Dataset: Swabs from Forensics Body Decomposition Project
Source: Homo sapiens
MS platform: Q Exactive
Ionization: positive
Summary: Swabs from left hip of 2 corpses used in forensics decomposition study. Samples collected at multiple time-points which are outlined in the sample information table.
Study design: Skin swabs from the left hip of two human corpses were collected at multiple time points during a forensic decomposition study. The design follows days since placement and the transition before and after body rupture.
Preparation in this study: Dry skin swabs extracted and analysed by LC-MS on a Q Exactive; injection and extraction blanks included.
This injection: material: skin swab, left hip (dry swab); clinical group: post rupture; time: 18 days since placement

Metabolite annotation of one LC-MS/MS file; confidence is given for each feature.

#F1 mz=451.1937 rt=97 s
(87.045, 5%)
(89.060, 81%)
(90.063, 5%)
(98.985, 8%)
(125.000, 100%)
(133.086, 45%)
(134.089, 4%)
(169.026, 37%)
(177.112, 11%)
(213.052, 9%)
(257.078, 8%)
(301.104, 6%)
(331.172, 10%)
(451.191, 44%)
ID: C16H36O12P+; most likely C16H35O12P as [M+H]+. No structure assigned. Likely class: Organic phosphoric acids and derivatives.
Peaks: 451.191 C16H36O12P+ precursor | 301.104 C10H22O8P+ | 257.078 C8H18O7P+ | 213.052 C6H14O6P+ | 177.112 C8H17O4+ | 169.026 C4H10O5P+ | 133.086 C6H13O3+ | 125.000 C2H6O4P+ | 98.985 H4O4P+ | 89.060 C4H9O2+ | 87.045 C4H7O2+
Chance of each structure for C16H35O12P [M+H]+: O=P(O)(O)OCCOCCOCCOCCOCCOCCOCCOCCO (in silico) 10% | O=P(O)(OCCOCCOCCOCCO)OCCOCCOCCOCCO (in silico) 6% | something else 84%

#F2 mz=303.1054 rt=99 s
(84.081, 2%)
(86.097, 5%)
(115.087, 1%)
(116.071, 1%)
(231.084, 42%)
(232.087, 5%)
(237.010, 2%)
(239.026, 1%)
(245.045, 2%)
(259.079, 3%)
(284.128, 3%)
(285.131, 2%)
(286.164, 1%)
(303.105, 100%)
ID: No annotation.

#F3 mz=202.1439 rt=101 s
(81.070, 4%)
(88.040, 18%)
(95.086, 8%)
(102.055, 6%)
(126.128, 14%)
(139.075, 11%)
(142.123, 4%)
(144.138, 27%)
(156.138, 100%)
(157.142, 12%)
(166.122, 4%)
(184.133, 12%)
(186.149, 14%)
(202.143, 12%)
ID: C10H20NO3+; most likely C10H19NO3 as [M+H]+. No structure assigned. Likely class: Carboxylic acids and derivatives.
Peaks: 202.143 C10H20NO3+ precursor | 184.133 C10H18NO2+ loss of H2O | 166.122 C10H16NO+ loss of 2 H2O | 156.138 C9H18NO+ loss of CH2O2 | 144.138 C8H18NO+ loss of C2H2O2 | 142.123 C8H16NO+ loss of C2H4O2 | 139.075 C8H11O2+ loss of C2H9NO | 126.128 C8H16N+ loss of C2H4O3 | 102.055 C4H8NO2+ | 95.086 C7H11+ | 88.040 C3H6NO2+ | 81.070 C6H9+

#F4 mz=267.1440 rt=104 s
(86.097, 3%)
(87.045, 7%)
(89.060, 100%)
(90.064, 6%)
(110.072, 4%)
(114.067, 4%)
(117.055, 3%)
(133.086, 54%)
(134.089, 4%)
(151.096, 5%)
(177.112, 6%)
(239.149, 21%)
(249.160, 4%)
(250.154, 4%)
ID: C11H23O7+; most likely C11H22O7 as [M+H]+. No structure assigned.
Peaks: 239.149 C10H23O6+ loss of CO | 177.112 C8H17O4+ loss of C3H6O3 | 151.096 C6H15O4+ | 133.086 C6H13O3+ | 89.060 C4H9O2+ | 87.045 C4H7O2+
Chance of each structure for C11H22O7 [M+H]+: O=COCCOCCOCCOCCOCCO (in silico) 11% | something else 89%

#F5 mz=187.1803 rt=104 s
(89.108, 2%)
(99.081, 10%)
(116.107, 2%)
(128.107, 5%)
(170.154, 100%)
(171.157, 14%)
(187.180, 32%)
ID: Ion formula C10H23N2O+; adduct and structure open. Likely class: Carboximidic acids and derivatives.
Peaks: 187.180 C10H23N2O+ precursor | 170.154 C10H20NO+ loss of NH3 | 128.107 C7H14NO+ loss of C3H9N | 99.081 C6H11O+ loss of C4H12N2

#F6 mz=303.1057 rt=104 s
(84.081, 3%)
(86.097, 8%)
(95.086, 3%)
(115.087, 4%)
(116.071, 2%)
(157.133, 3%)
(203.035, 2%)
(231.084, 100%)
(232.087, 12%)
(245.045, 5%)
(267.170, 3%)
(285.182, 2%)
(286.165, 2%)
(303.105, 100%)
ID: Unassigned.

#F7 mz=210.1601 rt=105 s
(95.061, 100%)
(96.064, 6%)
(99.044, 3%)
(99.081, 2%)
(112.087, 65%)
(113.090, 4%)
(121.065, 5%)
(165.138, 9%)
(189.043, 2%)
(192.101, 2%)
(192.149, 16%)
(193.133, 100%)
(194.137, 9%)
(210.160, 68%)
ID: C11H20N3O+; most likely C11H19N3O as [M+H]+. No structure assigned. Likely class: Fatty Acyls.
Peaks: 210.160 C11H20N3O+ precursor | 193.133 C11H17N2O+ loss of NH3 | 192.149 C11H18N3+ loss of H2O | 165.138 C10H17N2+ loss of CH3NO | 121.065 C8H9O+ loss of C3H11N3 | 112.087 C5H10N3+ loss of C6H10O | 95.061 C5H7N2+

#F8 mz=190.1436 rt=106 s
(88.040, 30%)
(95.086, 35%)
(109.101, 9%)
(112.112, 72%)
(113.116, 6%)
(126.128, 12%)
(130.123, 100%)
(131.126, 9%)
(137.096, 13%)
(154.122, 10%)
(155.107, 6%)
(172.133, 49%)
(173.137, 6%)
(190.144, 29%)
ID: Ion formula C9H20NO3+; adduct and structure open. Likely class: Carboxylic acids and derivatives.
Peaks: 190.144 C9H20NO3+ precursor | 172.133 C9H18NO2+ loss of H2O | 155.107 C9H15O2+ loss of H2O + NH3 | 154.122 C9H16NO+ loss of 2 H2O | 137.096 C9H13O+ loss of 2 H2O + NH3 | 130.123 C7H16NO+ loss of C2H4O2 | 126.128 C8H16N+ loss of CH2O2 + H2O | 112.112 C7H14N+ loss of C2H6O3 | 109.101 C8H13+ loss of CH7NO3 | 95.086 C7H11+ loss of C2H9NO3 | 88.040 C3H6NO2+

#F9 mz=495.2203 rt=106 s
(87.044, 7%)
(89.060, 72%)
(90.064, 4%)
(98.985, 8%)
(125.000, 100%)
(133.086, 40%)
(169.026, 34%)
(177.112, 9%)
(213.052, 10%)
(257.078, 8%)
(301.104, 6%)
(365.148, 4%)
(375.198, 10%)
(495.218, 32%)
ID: C18H40O13P+; most likely C18H39O13P as [M+H]+. No structure assigned. Likely class: Organic phosphoric acids and derivatives.
Peaks: 495.218 C18H40O13P+ precursor | 301.104 C10H22O8P+ | 257.078 C8H18O7P+ | 213.052 C6H14O6P+ | 177.112 C8H17O4+ | 169.026 C4H10O5P+ | 133.086 C6H13O3+ | 125.000 C2H6O4P+ | 98.985 H4O4P+ | 89.060 C4H9O2+ | 87.044 C4H7O2+
Chance of each structure for C18H39O13P [M+H]+: O=P(O)(O)OCCOCCOCCOCCOCCOCCOCCOCCOCCO (in silico) 19% | tris[2-[2-(2-hydroxyethoxy)ethoxy]ethyl] phosphate, O=P(OCCOCCOCCO)(OCCOCCOCCO)OCCOCCOCCO 5% | something else 76%

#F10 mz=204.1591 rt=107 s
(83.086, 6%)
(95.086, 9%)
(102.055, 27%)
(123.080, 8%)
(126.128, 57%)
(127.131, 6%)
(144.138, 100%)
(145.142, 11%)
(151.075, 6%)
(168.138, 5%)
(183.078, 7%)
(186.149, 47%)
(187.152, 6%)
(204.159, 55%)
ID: C10H22NO3+; most likely C10H21NO3 as [M+H]+. No structure assigned. Likely class: Carboxylic acids and derivatives.
Peaks: 204.159 C10H22NO3+ precursor | 186.149 C10H20NO2+ loss of H2O | 168.138 C10H18NO+ loss of 2 H2O | 144.138 C8H18NO+ loss of C2H4O2 | 126.128 C8H16N+ loss of C2H6O3 | 123.080 C8H11O+ loss of C2H11NO2 | 102.055 C4H8NO2+ | 95.086 C7H11+ | 83.086 C6H11+

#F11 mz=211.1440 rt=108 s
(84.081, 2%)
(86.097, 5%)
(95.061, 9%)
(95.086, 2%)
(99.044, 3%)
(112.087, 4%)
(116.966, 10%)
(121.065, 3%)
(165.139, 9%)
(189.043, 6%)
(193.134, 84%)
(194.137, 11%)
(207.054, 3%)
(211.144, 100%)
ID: C11H19N2O2+; most likely C11H18N2O2 as [M+H]+. No structure assigned.
Peaks: 211.144 C11H19N2O2+ precursor | 193.134 C11H17N2O+ loss of H2O | 165.139 C10H17N2+ loss of CH2O2 | 95.061 C5H7N2+ | 86.097 C5H12N+
Chance of each structure for C11H18N2O2 [M+H]+: 8-(1H-imidazol-5-yl)octanoic acid, O=C(O)CCCCCCCc1cnc[nH]1 49% | something else 51%

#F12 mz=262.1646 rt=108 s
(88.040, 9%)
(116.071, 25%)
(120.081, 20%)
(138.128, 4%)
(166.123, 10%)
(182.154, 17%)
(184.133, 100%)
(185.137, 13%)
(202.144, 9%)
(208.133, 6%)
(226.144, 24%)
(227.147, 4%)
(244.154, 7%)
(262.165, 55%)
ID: Ion formula C12H24NO5+; adduct and structure open.
Peaks: 262.165 C12H24NO5+ precursor | 244.154 C12H22NO4+ loss of H2O | 226.144 C12H20NO3+ loss of 2 H2O | 208.133 C12H18NO2+ loss of 3 H2O | 202.144 C10H20NO3+ loss of C2H4O2 | 184.133 C10H18NO2+ loss of C2H6O3 | 182.154 C11H20NO+ loss of CH4O4 | 166.123 C10H16NO+ loss of C2H8O4 | 120.081 C8H10N+ | 116.071 C5H10NO2+ | 88.040 C3H6NO2+
